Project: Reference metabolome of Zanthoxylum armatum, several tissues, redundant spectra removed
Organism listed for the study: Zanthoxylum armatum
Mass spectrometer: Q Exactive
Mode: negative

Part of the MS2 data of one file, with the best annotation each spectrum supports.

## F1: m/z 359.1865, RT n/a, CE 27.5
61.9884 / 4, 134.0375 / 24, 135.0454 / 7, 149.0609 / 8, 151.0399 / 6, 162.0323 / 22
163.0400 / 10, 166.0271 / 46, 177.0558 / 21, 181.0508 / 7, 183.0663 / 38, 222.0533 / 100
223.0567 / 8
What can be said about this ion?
Ion C21H27O5-, likely [M-H]- of C21H28O5; structure open.
Assigned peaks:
134.0375: C8H6O2-•
135.0454: C8H7O2-
149.0609: C9H9O2-
151.0399: C8H7O3-
162.0323: C9H6O3-•
163.0400: C9H7O3-
166.0271: C8H6O4-•
177.0558: C10H9O3-
181.0508: C9H9O4-
183.0663: C9H11O4-
222.0533: C11H10O5-•
Structure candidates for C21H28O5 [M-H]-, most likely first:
COc1cc(C=CC(=O)O)cc(OC)c1OCC=C(C)CCC=C(C)C (in silico) 18%
COc1cc(C=CC(=O)OCO)ccc1OCC=C(C)CCC=C(C)C 5%
COc1c(C)c(OCC=C(C)CCC=C(C)C)cc2c1C(=O)OC2(C)O 4%
other 73%

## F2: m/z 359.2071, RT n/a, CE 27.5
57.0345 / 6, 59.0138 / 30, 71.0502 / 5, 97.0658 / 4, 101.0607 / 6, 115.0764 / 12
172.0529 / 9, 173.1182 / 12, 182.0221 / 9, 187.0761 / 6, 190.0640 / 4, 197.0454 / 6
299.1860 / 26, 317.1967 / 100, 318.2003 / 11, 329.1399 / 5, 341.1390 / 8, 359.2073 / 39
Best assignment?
Composition C18H31O7-; not identified further.
Assigned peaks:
57.0345: C3H5O-
59.0138: C2H3O2-
71.0502: C4H7O-
101.0607: C5H9O2-
115.0764: C6H11O2-
173.1182: C9H17O3-
187.0761: C12H11O2-
197.0454: C9H9O5-
317.1967: C16H29O6- (loss of C2H2O)
359.2073: C18H31O7- (precursor)

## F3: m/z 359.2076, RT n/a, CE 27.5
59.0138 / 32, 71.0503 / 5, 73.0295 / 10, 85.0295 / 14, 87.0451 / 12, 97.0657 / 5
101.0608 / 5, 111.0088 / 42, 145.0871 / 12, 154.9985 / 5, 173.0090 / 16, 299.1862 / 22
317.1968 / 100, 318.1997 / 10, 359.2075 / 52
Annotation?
Composition C18H31O7-; not identified further.
Assigned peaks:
59.0138: C2H3O2-
71.0503: C4H7O-
73.0295: C3H5O2-
85.0295: C4H5O2-
87.0451: C4H7O2-
97.0657: C6H9O-
101.0608: C5H9O2-
111.0088: C5H3O3-
145.0871: C7H13O3-
173.0090: C6H5O6-
299.1862: C16H27O5- (loss of C2H4O2)
317.1968: C16H29O6- (loss of C2H2O)
359.2075: C18H31O7- (precursor)
